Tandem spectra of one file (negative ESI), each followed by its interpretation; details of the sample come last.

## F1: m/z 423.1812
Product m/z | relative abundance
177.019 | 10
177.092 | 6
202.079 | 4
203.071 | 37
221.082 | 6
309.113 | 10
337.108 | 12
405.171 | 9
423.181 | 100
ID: Ion C25H27O6-, likely [M-H]- of C25H28O6; structure open.
Chance of each structure for C25H28O6 [M-H]-: C=C(C)C1COc2c(C)cc(O)c(C(=O)c3c(O)ccc(CC=C(C)C)c3O)c2C1O: 0.24; Arugosin C, CC(C)=CCc1ccc2c(c1O)C(=O)c1c(O)cc(C)c3c1C(O2)C(C(C)(C)O)CO3: 0.19; arugosin A (hydroxy-aldehyde form), CC(C)=CCOc1c(C)cc(O)c(C(=O)c2c(O)ccc(CC=C(C)C)c2O)c1C=O: 0.05; arugosin A (lactol form), CC(C)=CCOc1c(C)cc(O)c2c1C(O)Oc1ccc(CC=C(C)C)c(O)c1C2=O: 0.03; other: 0.49
Annotated peaks: 423.181: C25H27O6- (precursor); 405.171: C25H25O5- (loss of H2O); 337.108: C20H17O5- (loss of C5H10O); 309.113: C19H17O4-; 221.082: C12H13O4-; 203.071: C12H11O3-; 177.092: C11H13O2-; 177.019: C9H5O4-

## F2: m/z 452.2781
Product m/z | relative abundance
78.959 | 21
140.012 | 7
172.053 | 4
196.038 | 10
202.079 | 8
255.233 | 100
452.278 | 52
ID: [M-H]- of LPE 16:0, C21H44NO7P (rule-based lipid annotation).
Annotated peaks: 452.278: C21H43NO7P- (precursor); 255.233: C16H31O2-; 196.038: C5H11NO5P-; 140.012: C2H7NO4P-; 78.959: O3P-

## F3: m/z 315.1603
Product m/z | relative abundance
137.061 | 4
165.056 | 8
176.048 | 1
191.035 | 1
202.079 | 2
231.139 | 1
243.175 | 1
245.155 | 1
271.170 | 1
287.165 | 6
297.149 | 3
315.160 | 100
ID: Composition C19H23O4-; not identified further.
Annotated peaks: 315.160: C19H23O4- (precursor); 297.149: C19H21O3- (loss of H2O); 287.165: C18H23O3- (loss of CO); 271.170: C18H23O2- (loss of CO2); 245.155: C16H21O2- (loss of C3H2O2); 243.175: C17H23O- (loss of C2O3); 231.139: C15H19O2- (loss of C4H4O2); 191.035: C10H7O4-; 165.056: C9H9O3-; 137.061: C8H9O2-

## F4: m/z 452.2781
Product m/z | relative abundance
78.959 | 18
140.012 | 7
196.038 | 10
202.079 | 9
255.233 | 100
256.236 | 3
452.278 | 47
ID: Lipid: LPE 16:0 (C21H44NO7P, [M-H]-). Branching and the place of the chain on the backbone are not determined.
Annotated peaks: 452.278: C21H43NO7P- (precursor); 255.233: C16H31O2-; 196.038: C5H11NO5P-; 140.012: C2H7NO4P-; 78.959: O3P-

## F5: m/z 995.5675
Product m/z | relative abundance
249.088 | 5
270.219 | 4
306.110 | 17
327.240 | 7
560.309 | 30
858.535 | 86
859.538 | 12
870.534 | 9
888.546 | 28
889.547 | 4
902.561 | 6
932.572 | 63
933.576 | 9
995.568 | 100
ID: Not annotated.

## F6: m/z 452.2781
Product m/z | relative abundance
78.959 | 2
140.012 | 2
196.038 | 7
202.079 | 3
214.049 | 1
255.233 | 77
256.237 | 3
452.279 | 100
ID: Level 3: LPE 16:0 | C21H44NO7P | [M-H]-. Branching and the place of the chain on the backbone are not determined.
Annotated peaks: 452.279: C21H43NO7P- (precursor); 255.233: C16H31O2-; 196.038: C5H11NO5P-

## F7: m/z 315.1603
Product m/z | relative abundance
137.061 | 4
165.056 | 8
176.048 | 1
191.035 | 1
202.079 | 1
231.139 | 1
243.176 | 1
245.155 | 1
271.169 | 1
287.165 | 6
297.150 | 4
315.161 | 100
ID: Composition C19H23O4-; not identified further.
Annotated peaks: 315.161: C19H23O4- (precursor); 297.150: C19H21O3- (loss of H2O); 287.165: C18H23O3- (loss of CO); 271.169: C18H23O2- (loss of CO2); 245.155: C16H21O2- (loss of C3H2O2); 243.176: C17H23O- (loss of C2O3); 231.139: C15H19O2- (loss of C4H4O2); 191.035: C10H7O4-; 165.056: C9H9O3-; 137.061: C8H9O2-

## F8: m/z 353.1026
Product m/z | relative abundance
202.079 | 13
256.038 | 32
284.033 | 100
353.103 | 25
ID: Ion C20H17O6-, likely [M-H]- of C20H18O6; structure open.
Annotated peaks: 353.103: C20H17O6- (precursor); 284.033: C15H8O6-•; 256.038: C14H8O5-•

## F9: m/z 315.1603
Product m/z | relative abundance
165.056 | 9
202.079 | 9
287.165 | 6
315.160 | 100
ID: Ion C19H23O4-, likely [M-H]- of C19H24O4; structure open.
Chance of each structure for C19H24O4 [M-H]-: CCC(C)C=C(C)C=CC(=O)Cc1cc(O)c(C)c(O)c1C=O: 0.20; other: 0.80
Annotated peaks: 315.160: C19H23O4- (precursor); 287.165: C18H23O3- (loss of CO); 165.056: C9H9O3-

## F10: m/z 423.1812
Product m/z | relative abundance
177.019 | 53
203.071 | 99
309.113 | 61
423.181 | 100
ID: Ion C25H27O6-, likely [M-H]- of C25H28O6; structure open.
Chance of each structure for C25H28O6 [M-H]-: C=C(C)C1COc2c(C)cc(O)c(C(=O)c3c(O)ccc(CC=C(C)C)c3O)c2C1O: 0.13; arugosin A (hydroxy-aldehyde form), CC(C)=CCOc1c(C)cc(O)c(C(=O)c2c(O)ccc(CC=C(C)C)c2O)c1C=O: 0.13; arugosin A (lactol form), CC(C)=CCOc1c(C)cc(O)c2c1C(O)Oc1ccc(CC=C(C)C)c(O)c1C2=O: 0.10; C=C(C)CCc1ccc(O)c2c1OC(O)c1c(OCC=C(C)C)c(C)cc(O)c1C2=O: 0.07; other: 0.57
Annotated peaks: 423.181: C25H27O6- (precursor); 309.113: C19H17O4-; 203.071: C12H11O3-; 177.019: C9H5O4-

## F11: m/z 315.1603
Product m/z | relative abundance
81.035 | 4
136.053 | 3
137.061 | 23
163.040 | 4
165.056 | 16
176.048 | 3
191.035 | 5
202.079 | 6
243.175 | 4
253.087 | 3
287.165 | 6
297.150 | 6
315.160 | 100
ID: C19H24O4, [M-H]-: 6-[(3E,5E,7S)-5,7-dimethyl-2-oxonona-3,5-dienyl]-2,4-dihydroxy-3-methylbenzaldehyde or an isomer (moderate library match). CCC(C)C=C(C)C=CC(=O)Cc1cc(O)c(C)c(O)c1C=O.
Annotated peaks: 315.160: C19H23O4- (precursor); 297.150: C19H21O3- (loss of H2O); 287.165: C18H23O3- (loss of CO); 253.087: C16H13O3- (loss of C3H10O); 243.175: C17H23O- (loss of C2O3); 191.035: C10H7O4-; 176.048: C10H8O3-•; 165.056: C9H9O3-; 163.040: C9H7O3-; 137.061: C8H9O2-; 136.053: C8H8O2-•; 81.035: C5H5O-

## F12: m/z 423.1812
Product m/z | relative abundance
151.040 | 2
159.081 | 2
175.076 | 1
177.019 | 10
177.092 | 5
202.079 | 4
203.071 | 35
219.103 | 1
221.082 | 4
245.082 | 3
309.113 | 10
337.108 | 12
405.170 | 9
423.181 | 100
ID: Ion C25H27O6-, likely [M-H]- of C25H28O6; structure open.
Chance of each structure for C25H28O6 [M-H]-: C=C(C)C1COc2c(C)cc(O)c(C(=O)c3c(O)ccc(CC=C(C)C)c3O)c2C1O: 0.24; Arugosin C, CC(C)=CCc1ccc2c(c1O)C(=O)c1c(O)cc(C)c3c1C(O2)C(C(C)(C)O)CO3: 0.19; arugosin A (hydroxy-aldehyde form), CC(C)=CCOc1c(C)cc(O)c(C(=O)c2c(O)ccc(CC=C(C)C)c2O)c1C=O: 0.05; arugosin A (lactol form), CC(C)=CCOc1c(C)cc(O)c2c1C(O)Oc1ccc(CC=C(C)C)c(O)c1C2=O: 0.03; other: 0.49
Annotated peaks: 423.181: C25H27O6- (precursor); 405.170: C25H25O5- (loss of H2O); 337.108: C20H17O5- (loss of C5H10O); 309.113: C19H17O4-; 245.082: C14H13O4-; 221.082: C12H13O4-; 219.103: C13H15O3-; 203.071: C12H11O3-; 177.092: C11H13O2-; 177.019: C9H5O4-; 159.081: C11H11O-; 151.040: C8H7O3-

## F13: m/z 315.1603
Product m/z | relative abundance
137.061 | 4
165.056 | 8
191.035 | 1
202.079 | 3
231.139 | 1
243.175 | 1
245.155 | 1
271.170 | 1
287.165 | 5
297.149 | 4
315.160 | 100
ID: Composition C19H23O4-; not identified further.
Annotated peaks: 315.160: C19H23O4- (precursor); 297.149: C19H21O3- (loss of H2O); 287.165: C18H23O3- (loss of CO); 271.170: C18H23O2- (loss of CO2); 245.155: C16H21O2- (loss of C3H2O2); 243.175: C17H23O- (loss of C2O3); 231.139: C15H19O2- (loss of C4H4O2); 191.035: C10H7O4-; 165.056: C9H9O3-; 137.061: C8H9O2-

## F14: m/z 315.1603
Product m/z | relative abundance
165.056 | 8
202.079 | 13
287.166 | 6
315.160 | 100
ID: Ion C19H23O4-, likely [M-H]- of C19H24O4; structure open.
Chance of each structure for C19H24O4 [M-H]-: CCC(C)C=C(C)C=CC(=O)Cc1cc(O)c(C)c(O)c1C=O: 0.20; other: 0.80
Annotated peaks: 315.160: C19H23O4- (precursor); 287.166: C18H23O3- (loss of CO); 165.056: C9H9O3-

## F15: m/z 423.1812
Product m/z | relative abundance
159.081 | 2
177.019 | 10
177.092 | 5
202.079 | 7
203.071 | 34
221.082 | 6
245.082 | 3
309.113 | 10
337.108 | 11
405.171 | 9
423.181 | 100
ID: Ion C25H27O6-, likely [M-H]- of C25H28O6; structure open.
Chance of each structure for C25H28O6 [M-H]-: C=C(C)C1COc2c(C)cc(O)c(C(=O)c3c(O)ccc(CC=C(C)C)c3O)c2C1O: 0.24; Arugosin C, CC(C)=CCc1ccc2c(c1O)C(=O)c1c(O)cc(C)c3c1C(O2)C(C(C)(C)O)CO3: 0.19; arugosin A (hydroxy-aldehyde form), CC(C)=CCOc1c(C)cc(O)c(C(=O)c2c(O)ccc(CC=C(C)C)c2O)c1C=O: 0.05; arugosin A (lactol form), CC(C)=CCOc1c(C)cc(O)c2c1C(O)Oc1ccc(CC=C(C)C)c(O)c1C2=O: 0.03; other: 0.49
Annotated peaks: 423.181: C25H27O6- (precursor); 405.171: C25H25O5- (loss of H2O); 337.108: C20H17O5- (loss of C5H10O); 309.113: C19H17O4-; 245.082: C14H13O4-; 221.082: C12H13O4-; 203.071: C12H11O3-; 177.092: C11H13O2-; 177.019: C9H5O4-; 159.081: C11H11O-

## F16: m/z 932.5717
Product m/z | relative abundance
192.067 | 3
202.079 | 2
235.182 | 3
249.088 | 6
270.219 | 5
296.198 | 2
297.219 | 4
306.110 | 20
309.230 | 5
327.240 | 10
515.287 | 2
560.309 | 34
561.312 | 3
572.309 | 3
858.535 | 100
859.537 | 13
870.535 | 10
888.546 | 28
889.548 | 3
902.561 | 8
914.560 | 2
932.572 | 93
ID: Composition C47H78N7O12-; not identified further.
Annotated peaks: 932.572: C47H78N7O12- (precursor); 902.561: C46H76N7O11- (loss of CH2O); 888.546: C45H74N7O11- (loss of C2H4O); 870.535: C45H72N7O10- (loss of C2H6O2); 858.535: C44H72N7O10- (loss of C3H6O2); 327.240: C16H31N4O3-; 309.230: C16H29N4O2-; 306.110: C14H16N3O5-; 270.219: C14H28N3O2-; 249.088: C12H13N2O4-

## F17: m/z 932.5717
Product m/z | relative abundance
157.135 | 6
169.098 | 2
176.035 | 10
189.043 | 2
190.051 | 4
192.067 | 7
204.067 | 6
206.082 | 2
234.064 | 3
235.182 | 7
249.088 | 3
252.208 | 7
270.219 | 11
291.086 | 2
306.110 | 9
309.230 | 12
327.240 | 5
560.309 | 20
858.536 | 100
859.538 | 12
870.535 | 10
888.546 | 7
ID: Composition C47H78N7O12-; not identified further.
Annotated peaks: 888.546: C45H74N7O11- (loss of C2H4O); 870.535: C45H72N7O10- (loss of C2H6O2); 858.536: C44H72N7O10- (loss of C3H6O2); 327.240: C16H31N4O3-; 309.230: C16H29N4O2-; 306.110: C14H16N3O5-; 270.219: C14H28N3O2-; 252.208: C14H26N3O-; 235.182: C14H23N2O-; 204.067: C11H10NO3-; 192.067: C10H10NO3-; 176.035: C9H6NO3-; 157.135: C8H17N2O-

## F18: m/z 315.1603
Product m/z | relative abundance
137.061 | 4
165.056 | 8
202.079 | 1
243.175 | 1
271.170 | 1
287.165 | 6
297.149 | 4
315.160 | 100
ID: Composition C19H23O4-; not identified further.
Annotated peaks: 315.160: C19H23O4- (precursor); 297.149: C19H21O3- (loss of H2O); 287.165: C18H23O3- (loss of CO); 271.170: C18H23O2- (loss of CO2); 243.175: C17H23O- (loss of C2O3); 165.056: C9H9O3-; 137.061: C8H9O2-

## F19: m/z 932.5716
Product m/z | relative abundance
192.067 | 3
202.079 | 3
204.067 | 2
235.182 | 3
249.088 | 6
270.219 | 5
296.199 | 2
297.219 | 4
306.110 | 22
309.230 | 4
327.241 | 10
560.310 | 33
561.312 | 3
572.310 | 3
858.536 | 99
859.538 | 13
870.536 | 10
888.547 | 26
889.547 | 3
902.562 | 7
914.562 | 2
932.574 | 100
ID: Composition C47H78N7O12-; not identified further.
Annotated peaks: 932.574: C47H78N7O12- (precursor); 902.562: C46H76N7O11- (loss of CH2O); 888.547: C45H74N7O11- (loss of C2H4O); 870.536: C45H72N7O10- (loss of C2H6O2); 560.310: C28H42N5O7-; 327.241: C16H31N4O3-; 309.230: C16H29N4O2-; 270.219: C14H28N3O2-; 249.088: C12H13N2O4-

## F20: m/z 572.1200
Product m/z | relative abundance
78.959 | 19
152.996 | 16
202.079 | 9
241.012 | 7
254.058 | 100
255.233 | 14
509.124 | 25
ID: Unknown.

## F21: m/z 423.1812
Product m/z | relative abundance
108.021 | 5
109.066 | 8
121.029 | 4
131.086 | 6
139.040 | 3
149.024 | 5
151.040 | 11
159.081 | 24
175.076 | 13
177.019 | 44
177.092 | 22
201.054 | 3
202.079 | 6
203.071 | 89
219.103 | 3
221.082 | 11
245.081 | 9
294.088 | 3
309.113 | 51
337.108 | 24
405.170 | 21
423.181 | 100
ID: Ion C25H27O6-, likely [M-H]- of C25H28O6; structure open.
Chance of each structure for C25H28O6 [M-H]-: C=C(C)C1COc2c(C)cc(O)c(C(=O)c3c(O)ccc(CC=C(C)C)c3O)c2C1O: 0.24; Arugosin C, CC(C)=CCc1ccc2c(c1O)C(=O)c1c(O)cc(C)c3c1C(O2)C(C(C)(C)O)CO3: 0.19; arugosin A (hydroxy-aldehyde form), CC(C)=CCOc1c(C)cc(O)c(C(=O)c2c(O)ccc(CC=C(C)C)c2O)c1C=O: 0.05; arugosin A (lactol form), CC(C)=CCOc1c(C)cc(O)c2c1C(O)Oc1ccc(CC=C(C)C)c(O)c1C2=O: 0.03; other: 0.49
Annotated peaks: 423.181: C25H27O6- (precursor); 405.170: C25H25O5- (loss of H2O); 337.108: C20H17O5- (loss of C5H10O); 309.113: C19H17O4-; 245.081: C14H13O4-; 221.082: C12H13O4-; 203.071: C12H11O3-; 177.092: C11H13O2-; 177.019: C9H5O4-; 175.076: C11H11O2-; 159.081: C11H11O-; 151.040: C8H7O3-; 149.024: C8H5O3-; 131.086: C10H11-; 121.029: C7H5O2-; 109.066: C7H9O-

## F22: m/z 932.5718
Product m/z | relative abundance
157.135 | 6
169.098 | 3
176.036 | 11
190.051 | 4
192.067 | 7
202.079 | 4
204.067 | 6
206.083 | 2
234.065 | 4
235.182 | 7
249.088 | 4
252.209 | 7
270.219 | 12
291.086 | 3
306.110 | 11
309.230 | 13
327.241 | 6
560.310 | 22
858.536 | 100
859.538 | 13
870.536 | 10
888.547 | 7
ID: Composition C47H78N7O12-; not identified further.
Annotated peaks: 888.547: C45H74N7O11- (loss of C2H4O); 870.536: C45H72N7O10- (loss of C2H6O2); 858.536: C44H72N7O10- (loss of C3H6O2); 560.310: C28H42N5O7-; 327.241: C16H31N4O3-; 309.230: C16H29N4O2-; 270.219: C14H28N3O2-; 252.209: C14H26N3O-; 235.182: C14H23N2O-; 204.067: C11H10NO3-; 192.067: C10H10NO3-; 190.051: C10H8NO3-; 176.036: C9H6NO3-; 157.135: C8H17N2O-

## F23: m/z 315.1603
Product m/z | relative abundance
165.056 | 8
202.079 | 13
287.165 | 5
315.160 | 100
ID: Ion C19H23O4-, likely [M-H]- of C19H24O4; structure open.
Chance of each structure for C19H24O4 [M-H]-: CCC(C)C=C(C)C=CC(=O)Cc1cc(O)c(C)c(O)c1C=O: 0.20; other: 0.80
Annotated peaks: 315.160: C19H23O4- (precursor); 287.165: C18H23O3- (loss of CO); 165.056: C9H9O3-

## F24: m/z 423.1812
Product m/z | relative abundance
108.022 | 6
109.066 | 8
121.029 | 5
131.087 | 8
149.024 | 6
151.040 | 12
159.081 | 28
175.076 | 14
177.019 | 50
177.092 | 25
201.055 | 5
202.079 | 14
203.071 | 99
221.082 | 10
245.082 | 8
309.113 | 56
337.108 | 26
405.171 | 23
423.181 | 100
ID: Ion C25H27O6-, likely [M-H]- of C25H28O6; structure open.
Chance of each structure for C25H28O6 [M-H]-: C=C(C)C1COc2c(C)cc(O)c(C(=O)c3c(O)ccc(CC=C(C)C)c3O)c2C1O: 0.24; Arugosin C, CC(C)=CCc1ccc2c(c1O)C(=O)c1c(O)cc(C)c3c1C(O2)C(C(C)(C)O)CO3: 0.19; arugosin A (hydroxy-aldehyde form), CC(C)=CCOc1c(C)cc(O)c(C(=O)c2c(O)ccc(CC=C(C)C)c2O)c1C=O: 0.05; arugosin A (lactol form), CC(C)=CCOc1c(C)cc(O)c2c1C(O)Oc1ccc(CC=C(C)C)c(O)c1C2=O: 0.03; other: 0.49
Annotated peaks: 423.181: C25H27O6- (precursor); 405.171: C25H25O5- (loss of H2O); 337.108: C20H17O5- (loss of C5H10O); 309.113: C19H17O4-; 245.082: C14H13O4-; 221.082: C12H13O4-; 203.071: C12H11O3-; 201.055: C12H9O3-; 177.092: C11H13O2-; 177.019: C9H5O4-; 175.076: C11H11O2-; 159.081: C11H11O-; 151.040: C8H7O3-; 149.024: C8H5O3-; 131.087: C10H11-; 121.029: C7H5O2-; 109.066: C7H9O-

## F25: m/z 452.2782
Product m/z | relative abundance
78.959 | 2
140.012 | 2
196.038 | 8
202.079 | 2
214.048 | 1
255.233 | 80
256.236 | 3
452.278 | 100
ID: Fragments are those of a lysophosphatidylethanolamine. Mass fits LPE 16:0, C21H44NO7P, as [M-H]-.
Annotated peaks: 452.278: C21H43NO7P- (precursor); 255.233: C16H31O2-; 196.038: C5H11NO5P-
